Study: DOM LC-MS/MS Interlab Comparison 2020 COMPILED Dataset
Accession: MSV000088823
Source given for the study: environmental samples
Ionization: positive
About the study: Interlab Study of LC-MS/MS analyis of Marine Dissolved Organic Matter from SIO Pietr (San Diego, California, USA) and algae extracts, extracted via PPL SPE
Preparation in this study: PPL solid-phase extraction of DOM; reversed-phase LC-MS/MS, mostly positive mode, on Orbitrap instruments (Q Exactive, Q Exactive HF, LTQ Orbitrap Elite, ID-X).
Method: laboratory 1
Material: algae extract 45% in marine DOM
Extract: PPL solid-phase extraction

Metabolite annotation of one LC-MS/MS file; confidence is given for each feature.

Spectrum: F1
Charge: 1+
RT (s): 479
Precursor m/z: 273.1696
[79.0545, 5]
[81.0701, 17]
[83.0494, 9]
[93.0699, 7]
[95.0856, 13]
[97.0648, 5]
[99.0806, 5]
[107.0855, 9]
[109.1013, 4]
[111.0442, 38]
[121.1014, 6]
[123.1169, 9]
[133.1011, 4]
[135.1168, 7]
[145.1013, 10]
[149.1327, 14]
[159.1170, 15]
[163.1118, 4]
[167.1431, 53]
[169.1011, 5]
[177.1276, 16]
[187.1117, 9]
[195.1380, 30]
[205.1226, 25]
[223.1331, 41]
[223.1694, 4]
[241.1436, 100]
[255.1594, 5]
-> C14H25O5+; most likely C14H24O5 as [M+H]+. No structure assigned.
Annotated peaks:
- m/z 79.0545 C6H7+
- m/z 81.0701 C6H9+
- m/z 83.0494 C5H7O+
- m/z 93.0699 C7H9+
- m/z 95.0856 C7H11+
- m/z 97.0648 C6H9O+
- m/z 99.0806 C6H11O+
- m/z 107.0855 C8H11+
- m/z 109.1013 C8H13+
- m/z 111.0442 C6H7O2+
- m/z 123.1169 C9H15+
- m/z 135.1168 C10H15+
- m/z 145.1013 C11H13+
- m/z 149.1327 C11H17+
- m/z 159.1170 C12H15+
- m/z 167.1431 C11H19O+
- m/z 169.1011 C13H13+
- m/z 177.1276 C12H17O+ (loss of C2H8O4)
- m/z 187.1117 C13H15O+ (loss of CH10O4)
- m/z 195.1380 C12H19O2+ (loss of C2H6O3)
- m/z 205.1226 C13H17O2+ (loss of CH8O3)
- m/z 223.1331 C13H19O3+ (loss of CH6O2)
- m/z 241.1436 C13H21O4+ (loss of CH4O)
- m/z 255.1594 C14H23O4+ (loss of H2O)

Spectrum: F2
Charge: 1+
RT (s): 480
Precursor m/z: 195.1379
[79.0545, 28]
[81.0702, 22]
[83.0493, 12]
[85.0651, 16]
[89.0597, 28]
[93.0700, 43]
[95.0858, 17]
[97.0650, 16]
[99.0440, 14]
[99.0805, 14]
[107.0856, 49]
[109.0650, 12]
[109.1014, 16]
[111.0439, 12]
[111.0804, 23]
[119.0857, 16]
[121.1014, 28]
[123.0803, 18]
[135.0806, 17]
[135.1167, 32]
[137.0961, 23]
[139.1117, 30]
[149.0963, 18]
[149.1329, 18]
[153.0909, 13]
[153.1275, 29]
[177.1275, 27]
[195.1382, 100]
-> The ion is C12H19O2+. Possibly formed in the source. Co-elutes with F1, which gives this ion as a fragment: possibly formed in the source.
Annotated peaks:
- m/z 79.0545 C6H7+
- m/z 81.0702 C6H9+
- m/z 83.0493 C5H7O+
- m/z 85.0651 C5H9O+
- m/z 93.0700 C7H9+
- m/z 95.0858 C7H11+
- m/z 97.0650 C6H9O+ (loss of C6H10O)
- m/z 99.0440 C5H7O2+ (loss of C7H12)
- m/z 99.0805 C6H11O+ (loss of C6H8O)
- m/z 107.0856 C8H11+ (loss of C4H8O2)
- m/z 109.0650 C7H9O+ (loss of C5H10O)
- m/z 109.1014 C8H13+ (loss of C4H6O2)
- m/z 111.0439 C6H7O2+ (loss of C6H12)
- m/z 111.0804 C7H11O+ (loss of C5H8O)
- m/z 119.0857 C9H11+ (loss of C3H8O2)
- m/z 123.0803 C8H11O+ (loss of C4H8O)
- m/z 135.0806 C9H11O+ (loss of C3H8O)
- m/z 135.1167 C10H15+ (loss of C2H4O2)
- m/z 137.0961 C9H13O+ (loss of C3H6O)
- m/z 139.1117 C9H15O+ (loss of C3H4O)
- m/z 149.0963 C10H13O+ (loss of C2H6O)
- m/z 149.1329 C11H17+ (loss of CH2O2)
- m/z 153.0909 C9H13O2+ (loss of C3H6)
- m/z 153.1275 C10H17O+ (loss of C2H2O)
- m/z 177.1275 C12H17O+ (loss of H2O)
- m/z 195.1382 C12H19O2+ precursor

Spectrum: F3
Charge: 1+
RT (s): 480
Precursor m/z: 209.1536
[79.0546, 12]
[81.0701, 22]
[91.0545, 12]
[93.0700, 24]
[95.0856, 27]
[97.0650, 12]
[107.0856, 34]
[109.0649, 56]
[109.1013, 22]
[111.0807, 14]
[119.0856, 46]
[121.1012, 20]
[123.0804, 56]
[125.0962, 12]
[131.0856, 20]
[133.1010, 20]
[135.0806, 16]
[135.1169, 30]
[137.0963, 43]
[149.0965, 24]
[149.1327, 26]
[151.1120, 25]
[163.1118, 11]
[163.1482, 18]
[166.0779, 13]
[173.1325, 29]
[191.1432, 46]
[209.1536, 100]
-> The ion is C13H21O2+. Possibly formed in the source.
Annotated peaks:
- m/z 79.0546 C6H7+
- m/z 81.0701 C6H9+
- m/z 91.0545 C7H7+
- m/z 93.0700 C7H9+
- m/z 95.0856 C7H11+
- m/z 97.0650 C6H9O+
- m/z 107.0856 C8H11+
- m/z 109.0649 C7H9O+
- m/z 109.1013 C8H13+
- m/z 111.0807 C7H11O+ (loss of C6H10O)
- m/z 119.0856 C9H11+ (loss of C4H10O2)
- m/z 123.0804 C8H11O+ (loss of C5H10O)
- m/z 125.0962 C8H13O+ (loss of C5H8O)
- m/z 131.0856 C10H11+ (loss of C3H10O2)
- m/z 133.1010 C10H13+ (loss of C3H8O2)
- m/z 135.0806 C9H11O+ (loss of C4H10O)
- m/z 135.1169 C10H15+ (loss of C3H6O2)
- m/z 137.0963 C9H13O+ (loss of C4H8O)
- m/z 149.0965 C10H13O+ (loss of C3H8O)
- m/z 149.1327 C11H17+ (loss of C2H4O2)
- m/z 151.1120 C10H15O+ (loss of C3H6O)
- m/z 163.1118 C11H15O+ (loss of C2H6O)
- m/z 163.1482 C12H19+ (loss of CH2O2)
- m/z 173.1325 C13H17+ (loss of 2 H2O)
- m/z 191.1432 C13H19O+ (loss of H2O)
- m/z 209.1536 C13H21O2+ precursor

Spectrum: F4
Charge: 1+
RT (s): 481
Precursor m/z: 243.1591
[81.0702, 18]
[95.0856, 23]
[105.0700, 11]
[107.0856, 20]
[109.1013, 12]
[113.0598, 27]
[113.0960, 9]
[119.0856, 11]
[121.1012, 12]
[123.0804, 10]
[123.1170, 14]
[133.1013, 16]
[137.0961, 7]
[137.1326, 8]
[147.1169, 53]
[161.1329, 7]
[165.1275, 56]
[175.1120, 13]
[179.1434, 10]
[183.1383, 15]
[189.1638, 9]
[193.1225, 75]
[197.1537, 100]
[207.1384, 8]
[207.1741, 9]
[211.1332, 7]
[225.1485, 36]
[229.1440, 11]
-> The ion is C13H23O4+.
Annotated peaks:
- m/z 81.0702 C6H9+
- m/z 95.0856 C7H11+
- m/z 105.0700 C8H9+
- m/z 107.0856 C8H11+
- m/z 109.1013 C8H13+
- m/z 113.0598 C6H9O2+
- m/z 113.0960 C7H13O+
- m/z 119.0856 C9H11+
- m/z 123.0804 C8H11O+
- m/z 123.1170 C9H15+
- m/z 133.1013 C10H13+
- m/z 137.0961 C9H13O+
- m/z 137.1326 C10H17+
- m/z 147.1169 C11H15+ (loss of C2H8O4)
- m/z 161.1329 C12H17+ (loss of CH6O4)
- m/z 165.1275 C11H17O+ (loss of C2H6O3)
- m/z 175.1120 C12H15O+ (loss of CH8O3)
- m/z 179.1434 C12H19O+ (loss of CH2O2 + H2O)
- m/z 183.1383 C11H19O2+ (loss of C2H4O2)
- m/z 193.1225 C12H17O2+ (loss of CH6O2)
- m/z 197.1537 C12H21O2+ (loss of CH2O2)
- m/z 207.1384 C13H19O2+ (loss of 2 H2O)
- m/z 211.1332 C12H19O3+ (loss of CH4O)
- m/z 225.1485 C13H21O3+ (loss of H2O)
- m/z 229.1440 C12H21O4+ (loss of CH2)

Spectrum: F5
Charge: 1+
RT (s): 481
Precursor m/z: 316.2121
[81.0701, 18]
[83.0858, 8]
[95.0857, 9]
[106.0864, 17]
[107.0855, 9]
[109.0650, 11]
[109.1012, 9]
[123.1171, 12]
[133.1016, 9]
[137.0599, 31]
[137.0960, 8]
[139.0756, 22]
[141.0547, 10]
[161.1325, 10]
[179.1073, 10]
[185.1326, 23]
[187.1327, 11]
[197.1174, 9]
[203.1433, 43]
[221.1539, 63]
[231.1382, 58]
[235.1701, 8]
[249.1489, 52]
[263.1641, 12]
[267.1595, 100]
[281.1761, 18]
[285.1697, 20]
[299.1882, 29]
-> The ion is C16H30NO5+.
Annotated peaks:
- m/z 81.0701 C6H9+
- m/z 83.0858 C6H11+
- m/z 95.0857 C7H11+
- m/z 107.0855 C8H11+
- m/z 109.0650 C7H9O+
- m/z 109.1012 C8H13+
- m/z 123.1171 C9H15+
- m/z 133.1016 C10H13+
- m/z 137.0599 C8H9O2+
- m/z 137.0960 C9H13O+
- m/z 139.0756 C8H11O2+
- m/z 141.0547 C7H9O3+
- m/z 161.1325 C12H17+
- m/z 185.1326 C14H17+
- m/z 187.1327 C10H19O3+
- m/z 197.1174 C11H17O3+
- m/z 203.1433 C14H19O+
- m/z 221.1539 C14H21O2+ (loss of C2H9NO3)
- m/z 231.1382 C15H19O2+ (loss of CH11NO3)
- m/z 235.1701 C15H23O2+ (loss of CH7NO3)
- m/z 249.1489 C15H21O3+ (loss of CH9NO2)
- m/z 263.1641 C16H23O3+ (loss of 2 H2O + NH3)
- m/z 267.1595 C15H23O4+ (loss of CH7NO)
- m/z 285.1697 C15H25O5+ (loss of CH5N)

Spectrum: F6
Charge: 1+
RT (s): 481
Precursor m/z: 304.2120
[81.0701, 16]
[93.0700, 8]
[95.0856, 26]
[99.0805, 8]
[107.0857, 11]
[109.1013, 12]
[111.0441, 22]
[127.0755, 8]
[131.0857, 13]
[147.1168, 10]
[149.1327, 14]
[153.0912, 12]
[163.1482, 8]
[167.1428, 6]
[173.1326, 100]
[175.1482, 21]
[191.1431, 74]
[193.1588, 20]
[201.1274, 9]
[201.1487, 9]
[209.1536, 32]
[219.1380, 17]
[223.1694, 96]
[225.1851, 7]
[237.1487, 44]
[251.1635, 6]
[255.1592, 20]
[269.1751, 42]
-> The ion is C15H30NO5+.
Annotated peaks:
- m/z 81.0701 C6H9+
- m/z 93.0700 C7H9+
- m/z 95.0856 C7H11+
- m/z 99.0805 C6H11O+
- m/z 107.0857 C8H11+
- m/z 109.1013 C8H13+
- m/z 111.0441 C6H7O2+
- m/z 127.0755 C7H11O2+
- m/z 131.0857 C10H11+
- m/z 147.1168 C11H15+
- m/z 149.1327 C11H17+
- m/z 153.0912 C9H13O2+
- m/z 163.1482 C12H19+
- m/z 167.1428 C11H19O+
- m/z 173.1326 C13H17+
- m/z 175.1482 C13H19+
- m/z 191.1431 C13H19O+
- m/z 193.1588 C13H21O+
- m/z 201.1274 C14H17O+
- m/z 201.1487 C11H21O3+
- m/z 209.1536 C13H21O2+ (loss of C2H9NO3)
- m/z 219.1380 C14H19O2+ (loss of CH11NO3)
- m/z 223.1694 C14H23O2+ (loss of CH7NO3)
- m/z 225.1851 C14H25O2+ (loss of CH5NO3)
- m/z 237.1487 C14H21O3+ (loss of CH9NO2)
- m/z 251.1635 C15H23O3+ (loss of 2 H2O + NH3)
- m/z 255.1592 C14H23O4+ (loss of CH7NO)
- m/z 269.1751 C15H25O4+ (loss of H2O + NH3)

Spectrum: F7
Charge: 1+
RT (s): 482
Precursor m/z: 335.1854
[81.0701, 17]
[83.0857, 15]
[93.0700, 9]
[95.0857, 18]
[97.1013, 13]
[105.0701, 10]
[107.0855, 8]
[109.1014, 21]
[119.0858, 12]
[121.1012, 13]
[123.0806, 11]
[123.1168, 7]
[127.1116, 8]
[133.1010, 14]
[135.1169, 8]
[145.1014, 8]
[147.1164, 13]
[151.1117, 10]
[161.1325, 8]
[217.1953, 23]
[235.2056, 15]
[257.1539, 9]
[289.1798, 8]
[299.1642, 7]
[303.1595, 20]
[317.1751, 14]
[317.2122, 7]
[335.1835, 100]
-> Unknown.

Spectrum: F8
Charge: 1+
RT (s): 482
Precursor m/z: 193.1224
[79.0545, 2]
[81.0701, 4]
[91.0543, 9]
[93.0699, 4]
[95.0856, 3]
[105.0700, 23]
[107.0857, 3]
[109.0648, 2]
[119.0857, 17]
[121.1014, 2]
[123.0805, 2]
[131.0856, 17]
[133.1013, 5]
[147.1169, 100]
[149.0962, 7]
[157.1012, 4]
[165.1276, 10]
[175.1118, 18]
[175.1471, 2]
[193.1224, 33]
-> The ion is C12H17O2+.
Annotated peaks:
- m/z 81.0701 C6H9+
- m/z 91.0543 C7H7+
- m/z 105.0700 C8H9+ (loss of C4H8O2)
- m/z 119.0857 C9H11+ (loss of C3H6O2)
- m/z 131.0856 C10H11+ (loss of C2H6O2)
- m/z 133.1013 C10H13+ (loss of C2H4O2)
- m/z 147.1169 C11H15+ (loss of CH2O2)
- m/z 149.0962 C10H13O+ (loss of C2H4O)
- m/z 165.1276 C11H17O+ (loss of CO)
- m/z 175.1118 C12H15O+ (loss of H2O)
- m/z 193.1224 C12H17O2+ precursor

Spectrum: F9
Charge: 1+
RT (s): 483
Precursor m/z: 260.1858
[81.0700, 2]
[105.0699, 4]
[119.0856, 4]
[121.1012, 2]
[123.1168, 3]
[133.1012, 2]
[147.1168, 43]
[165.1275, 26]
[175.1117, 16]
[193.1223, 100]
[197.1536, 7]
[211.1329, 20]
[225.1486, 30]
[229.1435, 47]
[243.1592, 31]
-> The ion is C13H26NO4+.
Annotated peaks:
- m/z 119.0856 C9H11+
- m/z 147.1168 C11H15+
- m/z 165.1275 C11H17O+ (loss of C2H9NO3)
- m/z 175.1117 C12H15O+ (loss of CH11NO3)
- m/z 193.1223 C12H17O2+ (loss of CH9NO2)
- m/z 197.1536 C12H21O2+ (loss of CH5NO2)
- m/z 211.1329 C12H19O3+ (loss of CH7NO)
- m/z 225.1486 C13H21O3+ (loss of H2O + NH3)
- m/z 229.1435 C12H21O4+ (loss of CH5N)
- m/z 243.1592 C13H23O4+ (loss of NH3)

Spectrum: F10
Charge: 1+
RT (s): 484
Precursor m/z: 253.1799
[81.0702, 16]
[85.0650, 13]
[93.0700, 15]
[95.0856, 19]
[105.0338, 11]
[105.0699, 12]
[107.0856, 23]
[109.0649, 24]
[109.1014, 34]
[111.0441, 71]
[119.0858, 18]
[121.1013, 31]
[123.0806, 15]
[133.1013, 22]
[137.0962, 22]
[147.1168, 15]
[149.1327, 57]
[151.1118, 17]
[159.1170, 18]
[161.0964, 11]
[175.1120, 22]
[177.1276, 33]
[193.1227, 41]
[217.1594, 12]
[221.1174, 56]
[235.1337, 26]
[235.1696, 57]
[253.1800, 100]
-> The ion is C15H25O3+. Possibly formed in the source.
Annotated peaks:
- m/z 81.0702 C6H9+
- m/z 85.0650 C5H9O+
- m/z 93.0700 C7H9+
- m/z 95.0856 C7H11+
- m/z 105.0338 C7H5O+
- m/z 105.0699 C8H9+
- m/z 107.0856 C8H11+
- m/z 109.0649 C7H9O+
- m/z 109.1014 C8H13+
- m/z 111.0441 C6H7O2+
- m/z 119.0858 C9H11+
- m/z 123.0806 C8H11O+
- m/z 133.1013 C10H13+
- m/z 137.0962 C9H13O+
- m/z 147.1168 C11H15+
- m/z 149.1327 C11H17+
- m/z 151.1118 C10H15O+
- m/z 159.1170 C12H15+ (loss of C3H10O3)
- m/z 175.1120 C12H15O+ (loss of C3H10O2)
- m/z 177.1276 C12H17O+ (loss of C3H8O2)
- m/z 193.1227 C12H17O2+ (loss of C3H8O)
- m/z 217.1594 C15H21O+ (loss of 2 H2O)
- m/z 235.1696 C15H23O2+ (loss of H2O)
- m/z 253.1800 C15H25O3+ precursor

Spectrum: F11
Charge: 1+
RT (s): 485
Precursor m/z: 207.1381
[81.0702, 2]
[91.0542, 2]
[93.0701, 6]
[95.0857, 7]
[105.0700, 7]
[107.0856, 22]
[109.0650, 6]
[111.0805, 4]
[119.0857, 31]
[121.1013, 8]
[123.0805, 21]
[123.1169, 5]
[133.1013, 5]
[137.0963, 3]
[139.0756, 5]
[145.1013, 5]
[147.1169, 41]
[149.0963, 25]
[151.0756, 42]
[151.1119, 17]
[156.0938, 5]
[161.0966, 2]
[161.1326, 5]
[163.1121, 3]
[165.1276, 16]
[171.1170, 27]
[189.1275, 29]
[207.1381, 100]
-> The ion is C13H19O2+.
Annotated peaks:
- m/z 81.0702 C6H9+
- m/z 91.0542 C7H7+
- m/z 93.0701 C7H9+
- m/z 95.0857 C7H11+
- m/z 105.0700 C8H9+
- m/z 107.0856 C8H11+
- m/z 109.0650 C7H9O+ (loss of C6H10O)
- m/z 111.0805 C7H11O+ (loss of C6H8O)
- m/z 119.0857 C9H11+ (loss of C4H8O2)
- m/z 123.0805 C8H11O+ (loss of C5H8O)
- m/z 123.1169 C9H15+ (loss of C4H4O2)
- m/z 133.1013 C10H13+ (loss of C3H6O2)
- m/z 137.0963 C9H13O+ (loss of C4H6O)
- m/z 139.0756 C8H11O2+ (loss of C5H8)
- m/z 145.1013 C11H13+ (loss of C2H6O2)
- m/z 147.1169 C11H15+ (loss of C2H4O2)
- m/z 149.0963 C10H13O+ (loss of C3H6O)
- m/z 151.0756 C9H11O2+ (loss of C4H8)
- m/z 151.1119 C10H15O+ (loss of C3H4O)
- m/z 156.0938 C12H12+•
- m/z 161.0966 C11H13O+ (loss of C2H6O)
- m/z 161.1326 C12H17+ (loss of CH2O2)
- m/z 163.1121 C11H15O+ (loss of C2H4O)
- m/z 165.1276 C11H17O+ (loss of C2H2O)
- m/z 171.1170 C13H15+ (loss of 2 H2O)
- m/z 189.1275 C13H17O+ (loss of H2O)
- m/z 207.1381 C13H19O2+ precursor

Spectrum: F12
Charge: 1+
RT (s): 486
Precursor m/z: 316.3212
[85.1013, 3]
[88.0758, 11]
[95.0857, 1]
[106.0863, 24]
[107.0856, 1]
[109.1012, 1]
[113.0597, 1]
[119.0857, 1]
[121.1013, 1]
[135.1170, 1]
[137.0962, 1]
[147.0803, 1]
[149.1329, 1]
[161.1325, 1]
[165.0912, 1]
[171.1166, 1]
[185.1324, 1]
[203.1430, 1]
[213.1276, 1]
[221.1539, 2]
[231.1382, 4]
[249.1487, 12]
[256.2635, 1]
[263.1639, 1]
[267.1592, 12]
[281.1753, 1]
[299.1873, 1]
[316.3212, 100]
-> The ion is C19H42NO2+.
Annotated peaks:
- m/z 85.1013 C6H13+
- m/z 316.3212 C19H42NO2+ precursor
